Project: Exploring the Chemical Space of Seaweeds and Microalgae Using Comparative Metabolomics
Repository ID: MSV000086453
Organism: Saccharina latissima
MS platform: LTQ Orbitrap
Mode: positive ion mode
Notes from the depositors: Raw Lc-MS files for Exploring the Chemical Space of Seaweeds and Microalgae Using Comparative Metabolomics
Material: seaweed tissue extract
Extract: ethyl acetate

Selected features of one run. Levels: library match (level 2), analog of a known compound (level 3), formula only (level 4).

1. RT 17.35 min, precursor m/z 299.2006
129.0700 [0.103] [C10H9+] 157.1011 [0.116] [C12H13+] 159.1170 [0.084] [C12H15+] 171.1165 [0.190] [C13H15+] 183.1164 [0.104] [C14H15+] 185.1323 [0.154] [C14H17+] 197.1323 [0.138] [C15H17+] 199.1479 [0.095] [C15H19+] 205.1222 [0.097] [C13H17O2+ loss of C7H10] 207.1168 [0.075] 211.1116 [0.200] [C15H15O+ loss of C5H12O] 221.1321 [0.168] [C17H17+ loss of C3H10O2] 225.1273 [0.100] [C16H17O+ loss of C4H10O] 229.1219 [0.113] [C15H17O2+ loss of C5H10] 237.1640 [0.072] [C18H21+ loss of C2H6O2] 239.1427 [0.099] [C17H19O+ loss of C3H8O] 239.1789 [0.189] [C18H23+ loss of C2H4O2] 243.1379 [0.090] [C16H19O2+ loss of C4H8] 253.1950 [0.117] [C19H25+ loss of CH2O2] 257.1530 [0.110] [C17H21O2+ loss of C3H6] 263.1790 [0.664] [C20H23+ loss of 2 H2O] 281.1894 [1.000] [C20H25O+ loss of H2O]
Result: Composition C20H27O2+; not identified further.

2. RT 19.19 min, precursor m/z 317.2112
117.0700 [0.039] 151.1116 [0.130] [C10H15O+] 161.0957 [0.049] [C11H13O+] 171.1167 [0.034] 173.1324 [0.039] 183.1166 [0.180] [C14H15+] 185.0958 [0.080] [C13H13O+] 187.1478 [0.034] 199.1116 [0.042] [C14H15O+] 201.1272 [0.362] [C14H17O+] 203.1062 [0.079] [C13H15O2+] 203.1425 [0.033] 215.1424 [0.047] [C15H19O+] 221.1533 [0.039] 237.1486 [0.065] [C14H21O3+ loss of C6H8] 251.1638 [0.111] [C15H23O3+ loss of C5H6] 253.1953 [0.048] [C19H25+ loss of CH2O2 + H2O] 263.1803 [0.057] [C20H23+ loss of 3 H2O] 271.2051 [0.054] [C19H27O+ loss of CH2O2] 281.1895 [0.184] [C20H25O+ loss of 2 H2O] 292.9404 [0.034] 299.2000 [1.000] [C20H27O2+ loss of H2O]
Result: Composition C20H29O3+; not identified further.

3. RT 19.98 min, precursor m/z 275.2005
145.1010 [0.058] [C11H13+] 147.1169 [0.072] [C11H15+] 157.1013 [0.055] [C12H13+] 159.1167 [0.098] [C12H15+] 161.1323 [0.087] [C12H17+] 169.1011 [0.067] 171.1167 [0.052] [C13H15+] 173.1323 [0.362] [C13H17+] 175.1480 [0.049] [C13H19+] 183.1166 [0.151] 187.1118 [0.055] [C13H15O+ loss of C5H12O] 193.1222 [0.047] [C12H17O2+ loss of C6H10] 197.1324 [0.087] [C15H17+ loss of C3H10O2] 201.1271 [0.068] [C14H17O+ loss of C4H10O] 211.1476 [0.076] [C16H19+ loss of C2H8O2] 213.1636 [0.049] [C16H21+ loss of C2H6O2] 215.1428 [0.088] [C15H19O+ loss of C3H8O] 215.1790 [0.114] [C16H23+ loss of C2H4O2] 219.1377 [0.060] [C14H19O2+ loss of C4H8] 229.1584 [0.167] [C16H21O+ loss of C2H6O] 239.1790 [0.783] [C18H23+ loss of 2 H2O] 257.1896 [1.000] [C18H25O+ loss of H2O]
Result: Composition C18H27O2+; not identified further.

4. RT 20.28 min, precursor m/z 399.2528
102.0487 [0.053] 128.1190 [0.054] 151.1107 [0.058] 163.8658 [0.058] 173.0958 [0.561] [C12H13O+] 179.1063 [0.231] [C11H15O2+] 185.1319 [0.058] [C14H17+] 201.1270 [0.242] [C14H17O+] 203.1423 [0.225] [C14H19O+] 209.1331 [0.073] [C16H17+] 211.1114 [0.170] [C15H15O+] 225.1268 [0.073] [C16H17O+] 227.1435 [0.082] [C16H19O+] 229.1220 [0.315] [C15H17O2+] 256.0363 [0.072] 292.9072 [0.058] 303.1953 [0.054] [C19H27O3+ loss of C6H8O] 325.1797 [0.077] [C21H25O3+ loss of C4H10O] 341.8614 [0.051] 363.2309 [0.092] [C25H31O2+ loss of 2 H2O] 381.2415 [1.000] [C25H33O3+ loss of H2O] 391.2839 [0.226]
Result: Composition C25H35O4+; not identified further. Class: Prenol lipids.

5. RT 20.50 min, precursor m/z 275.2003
119.0855 [0.068] [C9H11+] 133.1011 [0.100] [C10H13+] 145.1012 [0.088] [C11H13+] 147.1168 [0.124] [C11H15+] 157.1011 [0.073] [C12H13+] 159.1167 [0.323] [C12H15+] 161.1324 [0.125] [C12H17+] 171.1167 [0.118] [C13H15+] 173.1322 [1.000] [C13H17+] 175.1479 [0.067] [C13H19+] 183.1166 [0.158] 187.1115 [0.066] [C13H15O+ loss of C5H12O] 197.1322 [0.175] [C15H17+ loss of C3H10O2] 201.1272 [0.091] [C14H17O+ loss of C4H10O] 211.1479 [0.078] [C16H19+ loss of C2H8O2] 213.1635 [0.073] [C16H21+ loss of C2H6O2] 215.1428 [0.066] [C15H19O+ loss of C3H8O] 229.1585 [0.086] [C16H21O+ loss of C2H6O] 229.1948 [0.066] [C17H25+ loss of CH2O2] 233.1533 [0.081] [C15H21O2+ loss of C3H6] 239.1790 [0.725] [C18H23+ loss of 2 H2O] 257.1896 [0.682] [C18H25O+ loss of H2O]
Result: Composition C18H27O2+; not identified further.

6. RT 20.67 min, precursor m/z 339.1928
241.1194 [0.179] [C12H13N6+ loss of C6H10O] 261.1454 [0.077] [C12H17N6O+ loss of C6H6] 269.1143 [0.154] [C13H13N6O+ loss of C5H10] 320.2297 [0.021] 321.1817 [1.000] [C18H21N6+ loss of H2O] 322.1850 [0.103]
Result: Ion C18H23N6O+; neutral C18H22N6O, RDBE 11; structure open.

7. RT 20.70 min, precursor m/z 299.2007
129.0700 [0.128] [C10H9+] 147.1168 [0.086] [C11H15+] 157.1009 [0.113] [C12H13+] 159.1168 [0.127] [C12H15+] 171.1166 [0.223] [C13H15+] 183.1166 [0.112] [C14H15+] 185.1324 [0.193] [C14H17+] 197.1322 [0.147] [C15H17+] 199.1480 [0.125] [C15H19+] 205.1220 [0.197] [C13H17O2+ loss of C7H10] 211.1115 [0.289] [C15H15O+ loss of C5H12O] 221.1320 [0.167] [C17H17+ loss of C3H10O2] 225.1273 [0.122] [C16H17O+ loss of C4H10O] 229.1221 [0.131] [C15H17O2+ loss of C5H10] 237.1634 [0.089] [C18H21+ loss of C2H6O2] 239.1427 [0.127] [C17H19O+ loss of C3H8O] 239.1791 [0.151] [C18H23+ loss of C2H4O2] 243.1376 [0.092] [C16H19O2+ loss of C4H8] 253.1947 [0.151] [C19H25+ loss of CH2O2] 257.1531 [0.164] [C17H21O2+ loss of C3H6] 263.1789 [0.694] [C20H23+ loss of 2 H2O] 281.1894 [1.000] [C20H25O+ loss of H2O]
Result: Composition C20H27O2+; not identified further.

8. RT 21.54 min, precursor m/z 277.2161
121.1011 [0.347] [C9H13+] 135.1167 [0.839] [C10H15+] 147.1168 [0.137] [C11H15+] 149.1323 [1.000] [C11H17+] 159.1167 [0.190] [C12H15+] 161.1323 [0.215] [C12H17+] 163.1115 [0.135] [C11H15O+] 163.1479 [0.428] [C12H19+] 173.1323 [0.121] [C13H17+] 175.1479 [0.167] [C13H19+] 177.1272 [0.158] [C12H17O+] 181.1221 [0.174] [C11H17O2+ loss of C7H12] 185.1322 [0.166] 195.1377 [0.302] [C12H19O2+ loss of C6H10] 199.1478 [0.110] [C15H19+ loss of C3H10O2] 207.1376 [0.256] [C13H19O2+ loss of C5H10] 213.1636 [0.189] [C16H21+ loss of C2H8O2] 221.1533 [0.414] [C14H21O2+ loss of C4H8] 231.1739 [0.166] [C16H23O+ loss of C2H6O] 235.1689 [0.343] [C15H23O2+ loss of C3H6] 241.1946 [0.661] [C18H25+ loss of 2 H2O] 259.2052 [0.771] [C18H27O+ loss of H2O]
Result: Composition C18H29O2+; not identified further.

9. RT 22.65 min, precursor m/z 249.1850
133.1008 [0.058] [C10H13+] 135.0800 [0.030] 150.0672 [0.098] 160.1242 [0.054] 161.0958 [1.000] [C11H13O+ loss of C5H12O] 161.1238 [0.021] 172.8949 [0.021] 175.1113 [0.074] [C12H15O+ loss of C4H10O] 176.1192 [0.822] [C12H16O+•] 193.1219 [0.175] [C12H17O2+ loss of C4H8] 198.9184 [0.022] 202.9772 [0.024] 231.1742 [0.025]
Result: Composition C16H25O2+; not identified further.

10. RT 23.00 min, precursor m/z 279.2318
81.0699 [0.093] [C6H9+] 95.0855 [0.144] [C7H11+] 123.1168 [0.126] [C9H15+] 137.1325 [0.123] [C10H17+] 149.0232 [0.876] 151.1477 [0.102] [C11H19+] 159.1165 [0.077] 161.1323 [0.105] [C12H17+] 165.1272 [0.158] [C11H17O+] 173.1323 [0.157] 177.1271 [0.121] [C12H17O+] 177.1633 [0.080] [C13H21+] 179.1427 [0.172] [C12H19O+] 181.1219 [0.097] [C11H17O2+ loss of C7H14] 187.1479 [0.154] 191.1427 [0.163] [C13H19O+ loss of C5H12O] 195.1377 [0.243] [C12H19O2+ loss of C6H12] 205.1584 [0.113] [C14H21O+ loss of C4H10O] 209.1532 [0.347] [C13H21O2+ loss of C5H10] 223.1689 [0.306] [C14H23O2+ loss of C4H8] 243.2101 [0.861] [C18H27+ loss of 2 H2O] 261.2208 [1.000] [C18H29O+ loss of H2O]
Result: Tentative composition C18H31O2+.

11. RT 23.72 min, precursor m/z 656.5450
236.1485 [0.105] [C10H22NO5+] 256.0129 [0.027] 391.2827 [0.062] 428.3361 [0.789] [C24H46NO5+] 429.3389 [0.168] 446.3463 [1.000] [C24H48NO6+] 447.3499 [0.198] 644.5849 [0.031]
Result: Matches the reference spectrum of DGTS 14:0_14:0: C38H73NO7, ion [M+H]+. Compound class: DGTS or DGTA betaine lipid.

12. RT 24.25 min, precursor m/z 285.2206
77.1037 [0.046] 129.0697 [0.061] [C10H9+] 157.1009 [0.094] [C12H13+] 161.1384 [0.057] 169.1005 [0.104] [C13H13+] 171.1166 [0.095] [C13H15+] 173.1328 [0.077] [C13H17+] 183.1165 [0.289] [C14H15+] 187.1112 [0.060] [C13H15O+ loss of C7H14] 187.1472 [0.074] [C14H19+ loss of C6H10O] 195.1004 [0.053] 197.1322 [0.152] [C15H17+ loss of C5H12O] 201.1272 [0.399] [C14H17O+ loss of C6H12] 201.1634 [0.066] [C15H21+ loss of C5H8O] 211.1477 [0.070] [C16H19+ loss of C4H10O] 215.1426 [0.150] [C15H19O+ loss of C5H10] 241.1945 [0.344] [C18H25+ loss of C2H4O] 251.7771 [0.069] 255.8131 [0.052] 256.1433 [0.050] 266.1981 [0.091] 267.2102 [1.000] [C20H27+ loss of H2O]
Result: Tentative composition C20H29O+.

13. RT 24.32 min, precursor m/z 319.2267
141.1274 [0.020] 169.1010 [0.031] 185.1324 [0.070] [C14H17+] 187.1117 [0.042] [C13H15O+] 203.1428 [0.103] [C14H19O+] 205.1222 [0.120] [C13H17O2+] 239.1790 [0.025] 265.1947 [0.075] [C20H25+ loss of 3 H2O] 283.2051 [0.232] [C20H27O+ loss of 2 H2O] 301.2158 [1.000] [C20H29O2+ loss of H2O]
Result: Composition C20H31O3+; not identified further.

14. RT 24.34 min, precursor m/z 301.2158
111.8986 [0.041] 141.1274 [0.108] [C9H17O+] 169.1014 [0.090] [C13H13+] 185.1326 [0.092] [C14H17+] 187.1114 [0.184] [C13H15O+] 195.1172 [0.079] 199.1118 [0.115] [C14H15O+] 203.1427 [0.111] [C14H19O+ loss of C6H10O] 213.1268 [0.081] [C15H17O+ loss of C5H12O] 239.1790 [0.429] [C18H23+ loss of C2H6O2] 245.1899 [0.107] [C17H25O+ loss of C3H4O] 251.7876 [0.035] 255.2115 [0.087] [C19H27+ loss of CH2O2] 256.0297 [0.034] 256.0757 [0.038] 256.0893 [0.044] 256.1377 [0.034] 257.1899 [0.133] [C18H25O+ loss of C2H4O] 261.9862 [0.033] 265.1946 [0.398] [C20H25+ loss of 2 H2O] 283.2052 [1.000] [C20H27O+ loss of H2O] 292.7872 [0.054]
Result: Composition C20H29O2+; not identified further. Co-elutes with 13, which gives this ion as a fragment: possibly formed in the source.

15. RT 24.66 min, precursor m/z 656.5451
236.1487 [0.087] [C10H22NO5+] 391.2840 [0.060] 428.3360 [0.874] [C24H46NO5+] 429.3395 [0.184] 446.3463 [1.000] [C24H48NO6+] 447.3499 [0.211] 447.6511 [0.025]
Result: DGTS 14:0_14:0, C38H73NO7, [M+H]+ (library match). The spectrum gives chain length, not branching or attachment site.

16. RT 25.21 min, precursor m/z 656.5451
236.1489 [0.115] [C10H22NO5+] 391.2839 [0.043] 428.3361 [0.846] [C24H46NO5+] 429.3392 [0.191] 446.3463 [1.000] [C24H48NO6+] 447.3499 [0.220]
Result: Tentative composition C38H74NO7+.

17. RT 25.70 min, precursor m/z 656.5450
236.1490 [0.102] [C10H22NO5+] 391.2834 [0.029] 428.3361 [0.816] [C24H46NO5+] 429.3394 [0.218] 430.3418 [0.026] 446.3463 [1.000] [C24H48NO6+] 447.3501 [0.274] 448.3538 [0.033]
Result: Tentative composition C38H74NO7+.

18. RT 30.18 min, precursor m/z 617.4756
341.2691 [0.085] [C20H37O4+] 363.2511 [0.615] [C20H36NaO4+] 364.2549 [0.069] 367.2845 [0.130] [C22H39O4+] 368.2878 [0.021] 389.2668 [1.000] [C22H38NaO4+] 390.2705 [0.148] 391.2840 [0.023]
Result: C36H66NaO6+; most likely C36H66O6 as [M+Na]+. No structure assigned. Class: Glycerolipids.
